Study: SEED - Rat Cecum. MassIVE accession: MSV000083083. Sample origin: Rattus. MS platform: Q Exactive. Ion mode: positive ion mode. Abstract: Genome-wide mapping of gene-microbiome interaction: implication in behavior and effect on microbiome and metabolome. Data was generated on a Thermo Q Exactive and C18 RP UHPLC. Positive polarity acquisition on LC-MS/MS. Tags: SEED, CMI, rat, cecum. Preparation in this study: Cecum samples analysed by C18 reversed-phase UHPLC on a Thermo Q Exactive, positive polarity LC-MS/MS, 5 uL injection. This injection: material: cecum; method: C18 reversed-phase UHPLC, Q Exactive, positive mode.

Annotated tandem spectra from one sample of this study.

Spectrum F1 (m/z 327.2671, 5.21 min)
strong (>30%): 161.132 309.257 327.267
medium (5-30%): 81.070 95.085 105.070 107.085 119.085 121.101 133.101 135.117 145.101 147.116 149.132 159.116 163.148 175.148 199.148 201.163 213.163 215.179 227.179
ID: The ion is C23H35O+.
Possible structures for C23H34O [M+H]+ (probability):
  C=C1C=CCC23CCC4C(CCC5CC(O)CCC54C)C2CCC13 (0.07)
  C#CC(C)C1CCC2C3CC=C4CC(O)CCC4(C)C3CCC12C (0.06)
  CC1CC(O)CC2CCC3=C4CCC5CCCCC5C4=CCC3C12 (0.03)
  none of these (0.84)
Annotated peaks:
  81.070 C6H9+
  95.085 C7H11+
  105.070 C8H9+
  107.085 C8H11+
  119.085 C9H11+
  121.101 C9H13+
  133.101 C10H13+
  135.117 C10H15+
  145.101 C11H13+
  147.116 C11H15+
  149.132 C11H17+
  159.116 C12H15+
  161.132 C12H17+
  163.148 C12H19+
  175.148 C13H19+
  199.148 C15H19+
  201.163 C15H21+
  213.163 C16H21+
  215.179 C16H23+
  227.179 C17H23+
  309.257 C23H33+ (loss of H2O)
  327.267 C23H35O+ precursor

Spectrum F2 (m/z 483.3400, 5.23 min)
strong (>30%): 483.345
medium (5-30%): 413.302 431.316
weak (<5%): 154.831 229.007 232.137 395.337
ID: Unassigned.

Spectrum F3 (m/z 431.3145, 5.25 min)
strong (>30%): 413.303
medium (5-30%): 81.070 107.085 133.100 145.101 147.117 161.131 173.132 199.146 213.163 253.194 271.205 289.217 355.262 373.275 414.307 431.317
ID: The ion is C27H43O4+.
Annotated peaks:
  81.070 C6H9+
  107.085 C8H11+
  133.100 C10H13+
  145.101 C11H13+
  147.117 C11H15+
  161.131 C12H17+
  173.132 C13H17+
  213.163 C16H21+
  253.194 C19H25+
  271.205 C19H27O+
  355.262 C24H35O2+ (loss of C3H8O2)
  373.275 C24H37O3+ (loss of C3H6O)
  413.303 C27H41O3+ (loss of H2O)
  431.317 C27H43O4+ precursor

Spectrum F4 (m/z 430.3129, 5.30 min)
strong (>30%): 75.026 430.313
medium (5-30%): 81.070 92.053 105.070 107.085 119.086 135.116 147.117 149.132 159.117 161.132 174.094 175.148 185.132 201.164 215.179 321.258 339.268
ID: Ion C27H44NOS+, likely [M+H-2H2O]+ of C27H47NO3S; structure open.
Possible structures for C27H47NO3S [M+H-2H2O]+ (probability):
  CSCCNC(=O)CCC(C)C1CCC2C3C(O)CC4CC(O)CCC4(C)C3CCC12C (0.24)
  CSCCNC(=O)CCC(C)C1CCC2C3CC(O)C4CC(O)CCC4(C)C3CCC12C (in silico) (0.11)
  CSCCNC(=O)CCC(C)C1CCC2C3CCC4CC(O)CCC4(C)C3CC(O)C12C (0.04)
  none of these (0.61)
Annotated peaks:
  75.026 C3H7S+
  81.070 C6H9+
  92.053 C3H10NS+
  105.070 C8H9+
  107.085 C8H11+
  119.086 C9H11+
  135.116 C10H15+
  147.117 C11H15+
  149.132 C11H17+
  159.117 C12H15+
  161.132 C12H17+
  174.094 C8H16NOS+
  175.148 C13H19+
  185.132 C14H17+
  201.164 C15H21+
  215.179 C16H23+
  321.258 C24H33+
  339.268 C24H35O+ (loss of C3H9NS)
  430.313 C27H44NOS+ precursor

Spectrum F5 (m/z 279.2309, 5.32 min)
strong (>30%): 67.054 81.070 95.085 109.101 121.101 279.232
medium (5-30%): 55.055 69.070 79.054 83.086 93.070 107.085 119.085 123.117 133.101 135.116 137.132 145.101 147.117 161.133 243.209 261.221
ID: The ion is C18H31O2+.
Annotated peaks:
  55.055 C4H7+
  67.054 C5H7+
  69.070 C5H9+
  79.054 C6H7+
  81.070 C6H9+
  83.086 C6H11+
  93.070 C7H9+
  95.085 C7H11+
  107.085 C8H11+
  109.101 C8H13+
  119.085 C9H11+
  121.101 C9H13+
  123.117 C9H15+
  133.101 C10H13+
  135.116 C10H15+
  137.132 C10H17+
  145.101 C11H13+
  147.117 C11H15+
  161.133 C12H17+
  243.209 C18H27+ (loss of 2 H2O)
  261.221 C18H29O+ (loss of H2O)
  279.232 C18H31O2+ precursor

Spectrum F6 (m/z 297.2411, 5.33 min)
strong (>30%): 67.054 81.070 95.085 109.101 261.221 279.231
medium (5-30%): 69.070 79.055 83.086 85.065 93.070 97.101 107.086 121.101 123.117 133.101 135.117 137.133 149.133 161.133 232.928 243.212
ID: The ion is C18H33O3+.
Annotated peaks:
  67.054 C5H7+
  69.070 C5H9+
  79.055 C6H7+
  81.070 C6H9+
  83.086 C6H11+
  85.065 C5H9O+
  93.070 C7H9+
  95.085 C7H11+
  97.101 C7H13+
  107.086 C8H11+
  109.101 C8H13+
  121.101 C9H13+
  123.117 C9H15+
  133.101 C10H13+
  135.117 C10H15+
  137.133 C10H17+
  149.133 C11H17+
  161.133 C12H17+
  261.221 C18H29O+ (loss of 2 H2O)
  279.231 C18H31O2+ (loss of H2O)

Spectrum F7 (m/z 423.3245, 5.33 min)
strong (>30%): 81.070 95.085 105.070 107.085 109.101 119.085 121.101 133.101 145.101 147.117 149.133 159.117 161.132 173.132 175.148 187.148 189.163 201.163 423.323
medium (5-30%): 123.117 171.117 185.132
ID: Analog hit: a known compound | CC(=CCCC(C)C1CCC2(C)C3=CCC4C(C)(C)C(=O)CCC4(C)C3CCC12C)C(=O)O | [M+H-H2O]+ | delta -14.0157 | -CH2. (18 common, 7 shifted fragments) That gives C29H43O2+. The link is tentative.
Annotated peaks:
  81.070 C6H9+
  95.085 C7H11+
  105.070 C8H9+
  107.085 C8H11+
  109.101 C8H13+
  119.085 C9H11+
  121.101 C9H13+
  123.117 C9H15+
  133.101 C10H13+
  145.101 C11H13+
  147.117 C11H15+
  149.133 C11H17+
  159.117 C12H15+
  161.132 C12H17+
  171.117 C13H15+
  173.132 C13H17+
  175.148 C13H19+
  185.132 C14H17+
  187.148 C14H19+
  189.163 C14H21+
  201.163 C15H21+
  423.323 C29H43O2+ precursor

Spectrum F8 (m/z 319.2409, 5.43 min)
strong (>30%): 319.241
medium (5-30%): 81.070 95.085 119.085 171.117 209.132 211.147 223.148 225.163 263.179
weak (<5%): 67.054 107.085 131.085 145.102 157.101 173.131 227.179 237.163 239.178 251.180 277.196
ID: The ion is C24H31+.
Annotated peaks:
  67.054 C5H7+
  81.070 C6H9+
  95.085 C7H11+
  107.085 C8H11+
  119.085 C9H11+
  131.085 C10H11+
  145.102 C11H13+
  157.101 C12H13+
  171.117 C13H15+
  173.131 C13H17+
  209.132 C16H17+
  211.147 C16H19+
  223.148 C17H19+ (loss of C7H12)
  225.163 C17H21+ (loss of C7H10)
  227.179 C17H23+ (loss of C7H8)
  237.163 C18H21+ (loss of C6H10)
  251.180 C19H23+ (loss of C5H8)
  263.179 C20H23+ (loss of C4H8)
  277.196 C21H25+ (loss of C3H6)
  319.241 C24H31+ precursor

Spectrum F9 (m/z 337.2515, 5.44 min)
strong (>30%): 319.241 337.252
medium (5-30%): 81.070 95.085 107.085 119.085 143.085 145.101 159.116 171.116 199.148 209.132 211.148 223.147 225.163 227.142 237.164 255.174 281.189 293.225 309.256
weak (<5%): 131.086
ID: The ion is C24H33O+.
Annotated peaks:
  81.070 C6H9+
  95.085 C7H11+
  107.085 C8H11+
  119.085 C9H11+
  131.086 C10H11+
  143.085 C11H11+
  145.101 C11H13+
  159.116 C12H15+
  171.116 C13H15+
  199.148 C15H19+
  209.132 C16H17+
  211.148 C16H19+
  223.147 C17H19+
  225.163 C17H21+
  227.142 C16H19O+
  237.164 C18H21+
  255.174 C18H23O+ (loss of C6H10)
  281.189 C20H25O+ (loss of C4H8)
  293.225 C22H29+ (loss of C2H4O)
  309.256 C23H33+ (loss of CO)
  319.241 C24H31+ (loss of H2O)
  337.252 C24H33O+ precursor

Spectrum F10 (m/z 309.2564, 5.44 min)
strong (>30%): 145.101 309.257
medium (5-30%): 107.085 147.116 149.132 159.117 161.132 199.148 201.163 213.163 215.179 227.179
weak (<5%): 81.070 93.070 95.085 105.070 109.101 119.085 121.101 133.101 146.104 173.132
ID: The ion is C23H33+. May be an in-source fragment.
Annotated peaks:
  81.070 C6H9+
  93.070 C7H9+
  95.085 C7H11+
  105.070 C8H9+
  107.085 C8H11+
  109.101 C8H13+
  119.085 C9H11+
  121.101 C9H13+
  133.101 C10H13+
  145.101 C11H13+
  147.116 C11H15+
  149.132 C11H17+
  159.117 C12H15+
  161.132 C12H17+
  173.132 C13H17+
  199.148 C15H19+
  201.163 C15H21+
  213.163 C16H21+ (loss of C7H12)
  215.179 C16H23+ (loss of C7H10)
  227.179 C17H23+ (loss of C6H10)
  309.257 C23H33+ precursor

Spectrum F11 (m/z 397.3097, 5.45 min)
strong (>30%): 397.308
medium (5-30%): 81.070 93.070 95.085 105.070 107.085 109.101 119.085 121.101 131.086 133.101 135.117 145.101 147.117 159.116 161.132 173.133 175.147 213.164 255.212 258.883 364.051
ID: The ion is C27H41O2+. Class: Steroids and steroid derivatives.
Possible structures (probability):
  3beta,7alpha-Dihydroxy-5-cholestenoate, CC(CCCC(C)C1CCC2C3C(O)C=C4CC(O)CCC4(C)C3CCC12C)C(=O)O as [M+H-2H2O]+ (0.22)
  CC(CCCC(C)C1CCC2C3C=CC4=CC(O)CCC4(C)C3CCC12C)C(=O)O as [M+H-H2O]+ (0.04)
  3beta,4beta-dihydroxycholest-5-en-26-oate, CC(CCCC(C)C1CCC2C3CC=C4C(O)C(O)CCC4(C)C3CCC12C)C(=O)O as [M+H-2H2O]+ (0.04)
  none of these (0.70)
Annotated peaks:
  81.070 C6H9+
  93.070 C7H9+
  95.085 C7H11+
  105.070 C8H9+
  107.085 C8H11+
  109.101 C8H13+
  119.085 C9H11+
  121.101 C9H13+
  131.086 C10H11+
  133.101 C10H13+
  135.117 C10H15+
  145.101 C11H13+
  147.117 C11H15+
  159.116 C12H15+
  161.132 C12H17+
  175.147 C13H19+
  213.164 C16H21+
  397.308 C27H41O2+ precursor

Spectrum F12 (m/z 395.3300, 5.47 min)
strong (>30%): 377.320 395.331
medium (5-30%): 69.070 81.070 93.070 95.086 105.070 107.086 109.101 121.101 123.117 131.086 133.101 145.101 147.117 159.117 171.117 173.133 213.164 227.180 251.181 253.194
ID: The ion is C28H43O+.
Annotated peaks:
  69.070 C5H9+
  81.070 C6H9+
  93.070 C7H9+
  95.086 C7H11+
  105.070 C8H9+
  107.086 C8H11+
  109.101 C8H13+
  121.101 C9H13+
  123.117 C9H15+
  131.086 C10H11+
  133.101 C10H13+
  145.101 C11H13+
  147.117 C11H15+
  159.117 C12H15+
  171.117 C13H15+
  173.133 C13H17+
  213.164 C16H21+
  227.180 C17H23+
  253.194 C19H25+
  377.320 C28H41+ (loss of H2O)
  395.331 C28H43O+ precursor

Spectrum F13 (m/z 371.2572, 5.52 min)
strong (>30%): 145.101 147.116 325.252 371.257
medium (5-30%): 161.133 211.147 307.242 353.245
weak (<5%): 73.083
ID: The ion is C24H35O3+.
Annotated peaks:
  145.101 C11H13+
  147.116 C11H15+
  211.147 C16H19+
  307.242 C23H31+ (loss of CH2O2 + H2O)
  325.252 C23H33O+ (loss of CH2O2)
  371.257 C24H35O3+ precursor

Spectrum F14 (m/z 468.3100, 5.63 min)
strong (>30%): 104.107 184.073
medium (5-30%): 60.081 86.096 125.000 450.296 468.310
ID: The ion is C22H47NO7P+.
Annotated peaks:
  60.081 C3H10N+
  86.096 C5H12N+
  104.107 C5H14NO+
  125.000 C2H6O4P+
  184.073 C5H15NO4P+
  450.296 C22H45NO6P+ (loss of H2O)
  468.310 C22H47NO7P+ precursor

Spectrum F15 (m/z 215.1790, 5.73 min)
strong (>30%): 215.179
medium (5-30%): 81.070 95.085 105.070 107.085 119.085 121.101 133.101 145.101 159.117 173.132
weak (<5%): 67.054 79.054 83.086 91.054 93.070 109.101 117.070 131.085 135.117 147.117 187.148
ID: The ion is C16H23+.
Annotated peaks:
  67.054 C5H7+
  79.054 C6H7+
  81.070 C6H9+
  83.086 C6H11+
  91.054 C7H7+
  93.070 C7H9+
  95.085 C7H11+
  105.070 C8H9+
  107.085 C8H11+
  109.101 C8H13+
  117.070 C9H9+ (loss of C7H14)
  119.085 C9H11+ (loss of C7H12)
  121.101 C9H13+ (loss of C7H10)
  131.085 C10H11+ (loss of C6H12)
  133.101 C10H13+ (loss of C6H10)
  135.117 C10H15+ (loss of C6H8)
  145.101 C11H13+ (loss of C5H10)
  147.117 C11H15+ (loss of C5H8)
  159.117 C12H15+ (loss of C4H8)
  173.132 C13H17+ (loss of C3H6)
  187.148 C14H19+ (loss of C2H4)
  215.179 C16H23+ precursor

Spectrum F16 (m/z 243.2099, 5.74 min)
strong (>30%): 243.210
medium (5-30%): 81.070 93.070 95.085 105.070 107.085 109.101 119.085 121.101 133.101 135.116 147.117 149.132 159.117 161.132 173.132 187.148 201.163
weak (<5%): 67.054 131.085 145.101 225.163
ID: The ion is C18H27+.
Annotated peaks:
  67.054 C5H7+
  81.070 C6H9+
  93.070 C7H9+
  95.085 C7H11+
  105.070 C8H9+
  107.085 C8H11+
  109.101 C8H13+
  119.085 C9H11+
  121.101 C9H13+
  131.085 C10H11+
  133.101 C10H13+
  135.116 C10H15+
  145.101 C11H13+ (loss of C7H14)
  147.117 C11H15+ (loss of C7H12)
  149.132 C11H17+ (loss of C7H10)
  159.117 C12H15+ (loss of C6H12)
  161.132 C12H17+ (loss of C6H10)
  173.132 C13H17+ (loss of C5H10)
  187.148 C14H19+ (loss of C4H8)
  201.163 C15H21+ (loss of C3H6)
  243.210 C18H27+ precursor

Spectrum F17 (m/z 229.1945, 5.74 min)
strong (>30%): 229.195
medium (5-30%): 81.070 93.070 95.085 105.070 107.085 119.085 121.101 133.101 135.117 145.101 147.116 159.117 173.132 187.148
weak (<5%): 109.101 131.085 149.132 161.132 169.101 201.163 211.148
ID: The ion is C17H25+.
Annotated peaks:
  81.070 C6H9+
  93.070 C7H9+
  95.085 C7H11+
  105.070 C8H9+
  107.085 C8H11+
  109.101 C8H13+
  119.085 C9H11+
  121.101 C9H13+
  131.085 C10H11+ (loss of C7H14)
  133.101 C10H13+ (loss of C7H12)
  135.117 C10H15+ (loss of C7H10)
  145.101 C11H13+ (loss of C6H12)
  147.116 C11H15+ (loss of C6H10)
  149.132 C11H17+ (loss of C6H8)
  159.117 C12H15+ (loss of C5H10)
  161.132 C12H17+ (loss of C5H8)
  173.132 C13H17+ (loss of C4H8)
  187.148 C14H19+ (loss of C3H6)
  201.163 C15H21+ (loss of C2H4)
  229.195 C17H25+ precursor

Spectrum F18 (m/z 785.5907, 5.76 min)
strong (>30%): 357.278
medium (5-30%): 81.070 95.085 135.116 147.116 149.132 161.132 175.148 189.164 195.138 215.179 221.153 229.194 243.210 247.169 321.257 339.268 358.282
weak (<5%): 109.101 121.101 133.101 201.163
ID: The ion is C48H81O8+. Class: Steroids and steroid derivatives.
Possible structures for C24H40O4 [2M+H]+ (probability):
  Deoxycholic acid, CC(CCC(=O)O)C1CCC2C3CCC4CC(O)CCC4(C)C3CC(O)C12C (0.30)
  ChenoDeoxyCholic acid, CC(CCC(=O)O)C1CCC2C3C(O)CC4CC(O)CCC4(C)C3CCC12C (0.13)
  Hyodeoxycholic acid, CC(CCC(=O)O)C1CCC2C3CC(O)C4CC(O)CCC4(C)C3CCC12C (0.05)
  CC(CCC(=O)O)C1CCC2C3CCC4CC(O)CCC4(C)C3C(O)CC12C (0.04)
  1beta,3alpha-Dihydroxy-5beta-cholan-24-oic Acid, CC(CCC(=O)O)C1CCC2C3CCC4CC(O)CC(O)C4(C)C3CCC12C (0.03)
  none of these (0.45)
Annotated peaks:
  81.070 C6H9+
  95.085 C7H11+
  109.101 C8H13+
  121.101 C9H13+
  133.101 C10H13+
  135.116 C10H15+
  147.116 C11H15+
  149.132 C11H17+
  161.132 C12H17+
  175.148 C13H19+
  189.164 C14H21+
  195.138 C12H19O2+
  201.163 C15H21+
  215.179 C16H23+
  221.153 C14H21O2+
  229.194 C17H25+
  243.210 C18H27+
  247.169 C16H23O2+
  321.257 C24H33+
  339.268 C24H35O+
  357.278 C24H37O2+

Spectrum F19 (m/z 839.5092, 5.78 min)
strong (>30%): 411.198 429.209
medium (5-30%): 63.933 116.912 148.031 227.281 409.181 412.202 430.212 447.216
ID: Unassigned.

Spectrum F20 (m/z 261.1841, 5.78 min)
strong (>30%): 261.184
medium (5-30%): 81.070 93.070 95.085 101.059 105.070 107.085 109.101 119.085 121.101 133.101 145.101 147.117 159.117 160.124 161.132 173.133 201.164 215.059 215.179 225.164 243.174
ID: The ion is C17H25O2+. May be an in-source fragment.
Annotated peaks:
  81.070 C6H9+
  93.070 C7H9+
  95.085 C7H11+
  101.059 C5H9O2+
  105.070 C8H9+
  107.085 C8H11+
  109.101 C8H13+
  119.085 C9H11+
  121.101 C9H13+
  133.101 C10H13+
  145.101 C11H13+
  147.117 C11H15+
  159.117 C12H15+
  160.124 C12H16+•
  161.132 C12H17+
  173.133 C13H17+ (loss of C4H8O2)
  201.164 C15H21+ (loss of C2H4O2)
  215.179 C16H23+ (loss of CH2O2)
  225.164 C17H21+ (loss of 2 H2O)
  243.174 C17H23O+ (loss of H2O)
  261.184 C17H25O2+ precursor

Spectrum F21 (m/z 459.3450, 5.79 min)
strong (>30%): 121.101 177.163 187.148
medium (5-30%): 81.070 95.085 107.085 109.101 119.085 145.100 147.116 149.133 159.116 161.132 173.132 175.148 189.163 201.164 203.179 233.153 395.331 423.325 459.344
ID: Ion C29H47O4+, likely [M+H]+ of C29H46O4; structure open.
Annotated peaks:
  81.070 C6H9+
  95.085 C7H11+
  107.085 C8H11+
  109.101 C8H13+
  119.085 C9H11+
  121.101 C9H13+
  145.100 C11H13+
  147.116 C11H15+
  149.133 C11H17+
  159.116 C12H15+
  161.132 C12H17+
  173.132 C13H17+
  175.148 C13H19+
  177.163 C13H21+
  187.148 C14H19+
  189.163 C14H21+
  201.164 C15H21+
  203.179 C15H23+
  233.153 C15H21O2+
  395.331 C28H43O+ (loss of CH2O2 + H2O)
  423.325 C29H43O2+ (loss of 2 H2O)
  459.344 C29H47O4+ precursor

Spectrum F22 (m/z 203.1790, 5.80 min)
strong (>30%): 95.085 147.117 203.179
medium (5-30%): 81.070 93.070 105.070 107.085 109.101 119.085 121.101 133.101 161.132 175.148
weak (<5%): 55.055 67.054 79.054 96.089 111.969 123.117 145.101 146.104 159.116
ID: The ion is C15H23+.
Annotated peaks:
  55.055 C4H7+
  67.054 C5H7+
  79.054 C6H7+
  81.070 C6H9+
  93.070 C7H9+
  95.085 C7H11+
  105.070 C8H9+ (loss of C7H14)
  107.085 C8H11+ (loss of C7H12)
  109.101 C8H13+ (loss of C7H10)
  119.085 C9H11+ (loss of C6H12)
  121.101 C9H13+ (loss of C6H10)
  123.117 C9H15+ (loss of C6H8)
  133.101 C10H13+ (loss of C5H10)
  145.101 C11H13+ (loss of C4H10)
  147.117 C11H15+ (loss of C4H8)
  159.116 C12H15+ (loss of C3H8)
  161.132 C12H17+ (loss of C3H6)
  175.148 C13H19+ (loss of C2H4)
  203.179 C15H23+ precursor

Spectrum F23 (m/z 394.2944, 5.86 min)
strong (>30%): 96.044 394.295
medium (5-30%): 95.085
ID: Ion formula probably C23H40NO4+. Another ion of the same compound would help confirm this.
Annotated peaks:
  95.085 C7H11+
  96.044 C5H6NO+
  394.295 C23H40NO4+ precursor

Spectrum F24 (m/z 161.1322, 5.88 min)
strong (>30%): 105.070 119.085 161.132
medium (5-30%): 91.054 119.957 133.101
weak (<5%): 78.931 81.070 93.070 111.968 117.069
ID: The ion is C12H17+.
Annotated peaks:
  81.070 C6H9+ (loss of C6H8)
  91.054 C7H7+ (loss of C5H10)
  93.070 C7H9+ (loss of C5H8)
  105.070 C8H9+ (loss of C4H8)
  117.069 C9H9+ (loss of C3H8)
  119.085 C9H11+ (loss of C3H6)
  133.101 C10H13+ (loss of C2H4)
  161.132 C12H17+ precursor

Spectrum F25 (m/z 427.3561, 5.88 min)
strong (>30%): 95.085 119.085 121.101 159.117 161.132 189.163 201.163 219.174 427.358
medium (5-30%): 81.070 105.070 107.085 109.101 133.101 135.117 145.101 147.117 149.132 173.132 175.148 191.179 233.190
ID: The ion is C29H47O2+. Class: Prenol lipids.
Annotated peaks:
  81.070 C6H9+
  95.085 C7H11+
  105.070 C8H9+
  107.085 C8H11+
  109.101 C8H13+
  119.085 C9H11+
  121.101 C9H13+
  133.101 C10H13+
  135.117 C10H15+
  145.101 C11H13+
  147.117 C11H15+
  149.132 C11H17+
  159.117 C12H15+
  161.132 C12H17+
  173.132 C13H17+
  175.148 C13H19+
  189.163 C14H21+
  191.179 C14H23+
  201.163 C15H21+
  219.174 C15H23O+
  233.190 C16H25O+
  427.358 C29H47O2+ precursor
